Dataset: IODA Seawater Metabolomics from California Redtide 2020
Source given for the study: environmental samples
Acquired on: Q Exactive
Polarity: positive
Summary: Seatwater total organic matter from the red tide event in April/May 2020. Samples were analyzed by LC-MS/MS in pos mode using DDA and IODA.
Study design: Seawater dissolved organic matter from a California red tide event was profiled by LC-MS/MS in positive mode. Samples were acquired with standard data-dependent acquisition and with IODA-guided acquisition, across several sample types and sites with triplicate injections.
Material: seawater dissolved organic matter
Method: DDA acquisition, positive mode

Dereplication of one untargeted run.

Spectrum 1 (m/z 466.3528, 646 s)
++ (5-25%):
431.3159 [C27H43O4+ loss of H2O + NH3]; 127.0756 [C7H11O2+]; 219.1380 [C14H19O2+]; 127.1120 [C8H15O+]; 413.3059 [C27H41O3+ loss of 2 H2O + NH3]; 105.0703 [C8H9+]; 121.1014; 107.0859 [C8H11+]; 273.1849; 123.1170 [C9H15+]; 247.1692 [C16H23O2+]; 133.1013; 95.0861 [C7H11+]; 119.0858 [C9H11+]; 109.1015 [C8H13+]; 163.1118 [C11H15O+]; 149.0961 [C10H13O+]; 81.0705 [C6H9+]
+++ (25-60%):
175.1482 [C13H19+]; 291.1955 [C18H27O3+]; 135.1170 [C10H15+]
++++ (above 60% of base peak):
123.0807 [C8H11O+]
Tentative composition C27H48NO5+. Estimated probability 0.88.

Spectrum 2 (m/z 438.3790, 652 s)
+ (below 5%):
151.0970 [C6H15O4+]; 93.0706 [C7H9+]; 97.1019 [C7H13+]; 119.0861 [C9H11+]; 109.0654 [C7H9O+]
++ (5-25%):
177.1124; 81.0705 [C6H9+]; 95.0860 [C7H11+]; 107.0860 [C8H11+]; 145.1013; 109.1018 [C8H13+]; 121.1013; 195.1231 [C8H19O5+]; 105.0706 [C8H9+]
+++ (25-60%):
239.1489 [C10H23O6+]; 421.3523 [C23H49O6+ loss of NH3]; 85.1018 [C6H13+]
++++ (above 60% of base peak):
89.0603; 133.0861
Likely formula C23H48O6 ([M+NH4]+, ion C23H52NO6+). Likely class: Organooxygen compounds. Estimated probability 0.95.
Ranked candidates for C23H48O6 [M+NH4]+: 2-[2-[2-[2-(2-tridecoxyethoxy)ethoxy]ethoxy]ethoxy]ethanol, CCCCCCCCCCCCCOCCOCCOCCOCCOCCO, p=0.30; something else, p=0.70

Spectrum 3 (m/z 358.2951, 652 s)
+ (below 5%):
121.1015; 109.1014 [C8H13+]; 280.2634 [C18H34NO+ loss of C2H6O3]; 83.0861 [C6H11+]; 107.0859 [C8H11+]
++ (5-25%):
340.2850 [C20H38NO3+ loss of H2O]; 81.0705 [C6H9+]; 97.1017 [C7H13+]; 95.0861 [C7H11+]; 135.1169 [C10H15+]
++++ (above 60% of base peak):
90.0555 [C3H8NO2+]
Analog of 2-(3-hydroxyheptadecanamido)acetic acid (CCCCCCCCCCCCCCC(O)CC(=O)NCC(=O)O); mass difference +14.0157, +CH2. (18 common, 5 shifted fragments) Formula C20H39NO4, [M+H]+. Reads as one more CH2 (methylated form or homolog). The scaffold is a hypothesis.

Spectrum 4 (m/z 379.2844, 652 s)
++ (5-25%):
121.1014; 95.0861 [C7H11+]; 151.1119 [C10H15O+]; 107.0859 [C8H11+]; 93.0705 [C7H9+]; 181.1226 [C11H17O2+]; 109.1016 [C8H13+]; 81.0705 [C6H9+]; 163.1118 [C11H15O+]; 133.1014; 119.0858 [C9H11+]; 153.1276 [C10H17O+]; 137.0963 [C9H13O+]; 135.1167 [C10H15+]; 105.0703 [C8H9+]; 123.0808 [C8H11O+]; 159.1171 [C12H15+]; 79.0549 [C6H7+]; 161.1324 [C12H17+]
+++ (25-60%):
379.2847 [C23H39O4+ precursor]; 149.0962 [C10H13O+]
++++ (above 60% of base peak):
347.2582 [C22H35O3+ loss of CH4O]
Composition C23H39O4+; not identified further. Estimated probability 0.99.

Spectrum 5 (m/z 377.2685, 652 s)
++ (5-25%):
345.2423 [C22H33O3+ loss of CH4O]; 121.1017; 149.0962 [C10H13O+]; 109.0651 [C7H9O+]; 93.0704 [C7H9+]; 135.0807 [C9H11O+]; 195.1227; 91.0549 [C7H7+]; 179.1067 [C11H15O2+]; 133.0864; 79.0549 [C6H7+]
+++ (25-60%):
89.0603; 95.0861 [C7H11+]; 81.0705 [C6H9+]; 133.1013; 107.0860 [C8H11+]; 123.0806 [C8H11O+]; 119.0857 [C9H11+]; 359.2591 [C23H35O3+ loss of H2O]; 109.1015 [C8H13+]; 105.0704 [C8H9+]
++++ (above 60% of base peak):
377.2695 [C23H37O4+ precursor]
Composition C23H37O4+; not identified further. Estimated probability 0.98.

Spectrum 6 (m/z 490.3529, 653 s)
++ (5-25%):
409.3103 [C28H41O2+ loss of CH7NO3]; 132.1022 [C6H14NO2+]; 399.3263 [C27H43O2+ loss of C2H5NO3]; 343.2626 [C23H35O2+]; 371.2588 [C24H35O3+]; 107.0858 [C8H11+]; 287.2004 [C19H27O2+]; 109.1017 [C8H13+]; 81.0706 [C6H9+]; 355.2630 [C24H35O2+]; 93.0705 [C7H9+]; 95.0859 [C7H11+]; 177.1273 [C12H17O+]; 133.1014; 285.2191; 159.1170 [C12H15+]; 121.1015; 109.0653 [C7H9O+]; 327.2308
++++ (above 60% of base peak):
325.2527 [C23H33O+]; 427.3210 [C28H43O3+ loss of CH5NO2]; 104.1074 [C5H14NO+]
Composition C29H48NO5+; not identified further. Estimated probability 0.93.

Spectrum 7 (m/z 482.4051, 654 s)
+ (below 5%):
147.1172 [C11H15+]; 149.0966 [C10H13O+]
++ (5-25%):
465.3799 [C25H53O7+ loss of NH3]; 85.1017 [C6H13+]; 177.1125; 104.1075; 95.0860 [C7H11+]; 107.0862 [C8H11+]; 109.1015 [C8H13+]; 133.1011; 93.0706 [C7H9+]; 105.0706 [C8H9+]; 81.0706 [C6H9+]; 123.0809 [C8H11O+]; 83.0862 [C6H11+]; 119.0859 [C9H11+]; 121.1016; 109.0653 [C7H9O+]; 159.1173 [C12H15+]
+++ (25-60%):
133.0861; 283.1752 [C12H27O7+]
++++ (above 60% of base peak):
89.0603
Likely formula C25H52O7 ([M+NH4]+, ion C25H56NO7+). Likely class: Organooxygen compounds. Estimated probability 0.92.
Ranked candidates for C25H52O7 [M+NH4]+: CCCCCCCCCCCCCOCCOCCOCCOCCOCCOCCO, p=0.30; CC(C)CCCCCCCCCCOCCOCCOCCOCCOCCOCCO, p=0.09; something else, p=0.61

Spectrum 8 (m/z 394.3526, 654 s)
+ (below 5%):
87.0446 [C4H7O2+]; 93.0704 [C7H9+]; 81.0705 [C6H9+]
++ (5-25%):
177.1120; 151.0966 [C6H15O4+]; 107.0705 [C4H11O3+]; 117.0549 [C5H9O3+]
+++ (25-60%):
133.0860; 377.3261 [C21H45O5+ loss of NH3]; 85.1018 [C6H13+]
++++ (above 60% of base peak):
89.0603; 195.1228 [C8H19O5+]
Likely formula C21H44O5 ([M+NH4]+, ion C21H48NO5+). Likely class: Organooxygen compounds. Estimated probability 0.93.
Ranked candidates for C21H44O5 [M+NH4]+: 2-[2-[2-(2-tridecoxyethoxy)ethoxy]ethoxy]ethanol, CCCCCCCCCCCCCOCCOCCOCCOCCO, p=0.13; 2-[2-[2-(2-tridecan-7-yloxyethoxy)ethoxy]ethoxy]ethanol, CCCCCCC(CCCCCC)OCCOCCOCCOCCO, p=0.06; CCCCCCCCCCCC(C)OCCOCCOCCOCCO (in silico), p=0.04; something else, p=0.77

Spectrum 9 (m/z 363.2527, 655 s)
+ (below 5%):
135.0804 [C9H11O+]; 121.1016; 133.1011; 89.0603; 109.0652 [C7H9O+]
++ (5-25%):
163.0755 [C10H11O2+]; 175.1119 [C12H15O+]; 149.0962 [C10H13O+]; 251.0473; 95.0860 [C7H11+]; 81.0706 [C6H9+]; 261.1847 [C17H25O2+]; 363.2506 [C22H35O4+ precursor]; 109.1017 [C8H13+]; 107.0859 [C8H11+]; 93.0704 [C7H9+]; 191.1066 [C12H15O2+]; 245.1746 [C13H25O4+]; 317.2468; 163.1481 [C12H19+]
+++ (25-60%):
345.2424 [C22H33O3+ loss of H2O]
++++ (above 60% of base peak):
289.2163 [C19H29O2+ loss of C3H6O2]
Composition C22H35O4+; not identified further. Estimated probability 0.99.

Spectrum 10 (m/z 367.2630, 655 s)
++ (5-25%):
367.2667 [C25H35O2+ precursor]; 109.1017 [C8H13+]; 95.0861 [C7H11+]; 131.0858; 185.1329 [C14H17+]; 133.1016; 269.1901 [C19H25O+ loss of C6H10O]; 121.1015; 81.0706 [C6H9+]; 111.1171 [C8H15+]; 93.0705 [C7H9+]; 156.0938; 107.0858 [C8H11+]; 225.1279 [C16H17O+]; 159.1168 [C12H15+]; 213.1280 [C15H17O+]; 145.1013
+++ (25-60%):
187.1118 [C13H15O+]; 227.1794 [C17H23+]; 157.1012 [C12H13+]; 171.1169 [C13H15+]
++++ (above 60% of base peak):
91.0548 [C7H7+]
Tentative composition C25H35O2+. Estimated probability 0.84.

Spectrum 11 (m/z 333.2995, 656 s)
++ (5-25%):
81.0705 [C6H9+]; 95.0861 [C7H11+]; 119.0860 [C9H11+]; 107.0860 [C8H11+]; 133.0862; 91.0549 [C7H7+]; 133.1010; 93.0705 [C7H9+]; 301.2168; 131.0859; 121.1017; 145.1017; 83.0862 [C6H11+]; 123.0808 [C8H11O+]; 315.2322; 105.0704 [C8H9+]; 135.0808; 147.1173 [C11H15+]
+++ (25-60%):
151.0968 [C6H15O4+]; 85.1018 [C6H13+]; 109.1016 [C8H13+]
++++ (above 60% of base peak):
89.0603
Likely formula C19H40O4 ([M+H]+, ion C19H41O4+). Likely class: Organooxygen compounds. Estimated probability 0.91.
Ranked candidates for C19H40O4 [M+H]+: 2-[2-(2-tridecoxyethoxy)ethoxy]ethanol, CCCCCCCCCCCCCOCCOCCOCCO, p=0.51; something else, p=0.49

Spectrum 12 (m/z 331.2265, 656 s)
++ (5-25%):
135.0806 [C9H11O+]; 79.0548 [C6H7+]; 81.0705 [C6H9+]; 109.0652 [C7H9O+]; 123.0806 [C8H11O+]; 299.2006 [C20H27O2+ loss of CH4O]; 107.0858 [C8H11+]; 133.1016; 93.0705 [C7H9+]; 109.1019 [C8H13+]; 119.0857 [C9H11+]; 95.0860 [C7H11+]; 149.0963 [C10H13O+]; 105.0704 [C8H9+]; 147.1169 [C11H15+]; 121.1015; 91.0547 [C7H7+]; 145.1012
+++ (25-60%):
331.2261 [C21H31O3+ precursor]; 111.0808 [C7H11O+]
++++ (above 60% of base peak):
139.0754 [C8H11O2+]; 191.1431 [C13H19O+]
Composition C21H31O3+; not identified further. Estimated probability 1.00.

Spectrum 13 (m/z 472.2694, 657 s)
++ (5-25%):
199.1693 [C12H23O2+]
+++ (25-60%):
111.1172 [C8H15+]
++++ (above 60% of base peak):
91.0548 [C7H7+]
Composition C27H38NO6+; not identified further. Likely class: Benzene and substituted derivatives. Estimated probability 1.00.

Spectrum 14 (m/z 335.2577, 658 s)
+ (below 5%):
151.1118 [C10H15O+]; 121.1014; 149.0962 [C10H13O+]; 107.0860 [C8H11+]
++ (5-25%):
163.1118 [C11H15O+]; 135.1170 [C10H15+]; 147.1169 [C11H15+]; 335.2585 [C21H35O3+ precursor]; 109.1016 [C8H13+]; 133.1013
+++ (25-60%):
275.2370 [C19H31O+ loss of C2H4O2]
++++ (above 60% of base peak):
303.2319 [C20H31O2+ loss of CH4O]
Likely formula C21H34O3 ([M+H]+, ion C21H35O3+). Estimated probability 0.90.

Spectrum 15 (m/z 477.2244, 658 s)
+ (below 5%):
121.1014; 119.0859 [C9H11+]; 95.0859 [C7H11+]; 133.1011; 109.1015 [C8H13+]; 107.0860 [C8H11+]; 189.1270 [C13H17O+]; 93.0705 [C7H9+]; 109.0651 [C7H9O+]; 147.1168 [C11H15+]; 171.0048; 105.0701 [C8H9+]; 145.1013; 95.0495 [C6H7O+]; 135.1169 [C10H15+]; 185.1323 [C14H17+]
++ (5-25%):
111.1172 [C8H15+]; 389.1733 [C23H26NaO4+ loss of C4H8O2]; 91.0548 [C7H7+]; 81.0705 [C6H9+]
+++ (25-60%):
279.0628 [C15H12NaO4+]
++++ (above 60% of base peak):
477.2241 [C27H34NaO6+ precursor]
Likely formula C27H34O6 ([M+Na]+, ion C27H34NaO6+). Likely class: Benzene and substituted derivatives. This ion alone may not settle the call. Estimated probability 0.92.

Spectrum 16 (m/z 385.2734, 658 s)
+++ (25-60%):
171.1168 [C13H15+]; 153.0915 [C9H13O2+]; 95.0861 [C7H11+]; 133.1016; 193.1221 [C12H17O2+]; 149.0962 [C10H13O+]; 81.0705 [C6H9+]; 97.1015 [C7H13+]; 109.1017 [C8H13+]; 137.0963 [C9H13O+]; 147.1166 [C11H15+]; 121.1015; 119.0857 [C9H11+]; 227.1804 [C17H23+]; 109.0654 [C7H9O+]; 93.0705 [C7H9+]
++++ (above 60% of base peak):
125.0964 [C8H13O+]; 324.3260; 245.1900 [C17H25O+]; 297.1612; 189.1274 [C13H17O+]; 107.0859 [C8H11+]
Composition C25H37O3+; not identified further. Estimated probability 0.98.

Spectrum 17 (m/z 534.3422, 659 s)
+ (below 5%):
191.1067 [C12H15O2+]
++ (5-25%):
461.2533 [C26H37O7+ loss of C4H11N]; 293.1749 [C17H25O4+]; 181.0499 [C9H9O4+]; 153.0547 [C8H9O3+]; 207.1382 [C13H19O2+]
+++ (25-60%):
517.3163 [C30H45O7+ loss of NH3]
++++ (above 60% of base peak):
237.1122 [C13H17O4+]; 209.1173 [C12H17O3+]
Likely formula C30H44O7 ([M+NH4]+, ion C30H48NO7+). Estimated probability 0.93.

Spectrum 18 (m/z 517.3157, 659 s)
+ (below 5%):
111.0446 [C6H7O2+]; 121.1015; 93.0705 [C7H9+]; 81.0705 [C6H9+]
++ (5-25%):
104.1074; 293.1751 [C17H25O4+]; 461.2538 [C26H37O7+ loss of C4H8]; 123.0809 [C8H11O+]; 191.1062 [C12H15O2+]; 517.3153 [C30H45O7+ precursor]; 153.0548 [C8H9O3+]; 181.0495 [C9H9O4+]; 95.0862 [C7H11+]; 207.1387 [C13H19O2+]
++++ (above 60% of base peak):
237.1122 [C13H17O4+]; 209.1173 [C12H17O3+]
Composition C30H45O7+; not identified further. Estimated probability 0.99.

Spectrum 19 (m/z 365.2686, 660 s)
+ (below 5%):
93.0705 [C7H9+]; 119.0858 [C9H11+]; 319.2646 [C21H35O2+ loss of CH2O2]
++ (5-25%):
347.2582 [C22H35O3+ loss of H2O]; 365.2681 [C22H37O4+ precursor]; 165.0912 [C10H13O2+]; 151.1117 [C10H15O+]; 95.0860 [C7H11+]; 333.2422 [C21H33O3+ loss of CH4O]; 133.1015; 81.0705 [C6H9+]; 109.0652 [C7H9O+]; 109.1016 [C8H13+]; 121.1017; 263.2005 [C17H27O2+]; 123.0809 [C8H11O+]; 177.1274 [C12H17O+]; 107.0859 [C8H11+]
++++ (above 60% of base peak):
291.2319 [C19H31O2+ loss of C3H6O2]
Composition C22H37O4+; not identified further. Estimated probability 0.99.

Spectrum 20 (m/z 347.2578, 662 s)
++ (5-25%):
123.0807 [C8H11O+]; 81.0707 [C6H9+]; 135.0809 [C9H11O+]; 95.0860 [C7H11+]; 121.1013; 93.0704 [C7H9+]; 107.0860 [C8H11+]; 119.0858 [C9H11+]; 109.1016 [C8H13+]; 105.0705 [C8H9+]; 133.1017; 329.2480 [C22H33O2+ loss of H2O]; 159.1170 [C12H15+]; 79.0548 [C6H7+]; 147.1172 [C11H15+]; 177.1277 [C12H17O+]; 149.1324 [C11H17+]; 137.0963 [C9H13O+]; 83.0861 [C6H11+]
+++ (25-60%):
149.0962 [C10H13O+]; 163.1119 [C11H15O+]
++++ (above 60% of base peak):
347.2586 [C22H35O3+ precursor]
Composition C22H35O3+; not identified further. Estimated probability 1.00.

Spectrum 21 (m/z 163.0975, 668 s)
++ (5-25%):
97.0765 [C5H9N2+ loss of C3H2N2]; 140.0820; 95.0609 [C5H7N2+ loss of C3H4N2]
+++ (25-60%):
136.0871 [C7H10N3+ loss of HCN]; 82.0532; 123.0793 [C6H9N3+•]; 81.0454 [C4H5N2+ loss of C4H6N2]
++++ (above 60% of base peak):
122.0715 [C6H8N3+ loss of C2H3N]; 163.0979 [C8H11N4+ precursor]
Composition C8H11N4+; not identified further. Estimated probability 1.00.

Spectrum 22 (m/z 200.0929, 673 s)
+ (below 5%):
177.0772; 105.0452 [C6H5N2+ loss of C4H5N3]; 150.0663; 122.0715 [C6H8N3+ loss of C4H2N2]
++ (5-25%):
132.0559 [C7H6N3+ loss of C3H4N2]; 133.0638 [C7H7N3+•]; 173.0821 [C9H9N4+ loss of HCN]; 120.0561 [C6H6N3+ loss of C4H4N2]; 81.0454 [C4H5N2+]
+++ (25-60%):
118.0404 [C6H4N3+ loss of C4H6N2]; 109.0400
++++ (above 60% of base peak):
160.0745 [C8H8N4+•]; 200.0931 [C10H10N5+ precursor]; 159.0666 [C8H7N4+ loss of C2H3N]; 136.0507
Composition C10H10N5+; not identified further. Estimated probability 0.93.

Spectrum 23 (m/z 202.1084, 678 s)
+ (below 5%):
175.0979 [C9H11N4+ loss of HCN]; 136.0871 [C7H10N3+ loss of C3H2N2]
++ (5-25%):
120.0560 [C6H6N3+ loss of C4H6N2]; 179.0928; 93.0452 [C5H5N2+]; 79.0298 [C4H3N2+]; 121.0638; 134.0716 [C7H8N3+ loss of C3H4N2]
+++ (25-60%):
202.1088 [C10H12N5+ precursor]
++++ (above 60% of base peak):
161.0822 [C8H9N4+ loss of C2H3N]
Composition C10H12N5+; not identified further. Estimated probability 0.99.

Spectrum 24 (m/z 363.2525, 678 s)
+ (below 5%):
109.1014 [C8H13+]; 163.1118 [C11H15O+]; 147.1170 [C11H15+]
++ (5-25%):
303.2680
+++ (25-60%):
331.2633
++++ (above 60% of base peak):
149.0235 [C8H5O3+]
Composition C22H35O4+; not identified further. Likely class: Benzene and substituted derivatives. Estimated probability 1.00.

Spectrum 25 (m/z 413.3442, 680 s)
++ (5-25%):
85.1018 [C6H13+]; 87.0447 [C4H7O2+]; 125.1327 [C9H17+]; 89.0426 [C4H9S+]; 81.0706 [C6H9+]; 135.0473 [C5H11O2S+]; 95.0860 [C7H11+]; 109.1017 [C8H13+]
+++ (25-60%):
83.0862 [C6H11+]; 97.1017 [C7H13+]; 111.1172 [C8H15+]
++++ (above 60% of base peak):
117.0372 [C5H9OS+]
Likely formula C25H48O2S ([M+H]+, ion C25H49O2S+). Likely class: Fatty Acyls. Estimated probability 0.93.
Ranked candidates for C25H48O2S [M+H]+: CSCCCC(=O)OCC=C(C)CCCC(C)CCCC(C)CCCC(C)C (in silico), p=0.16; something else, p=0.84
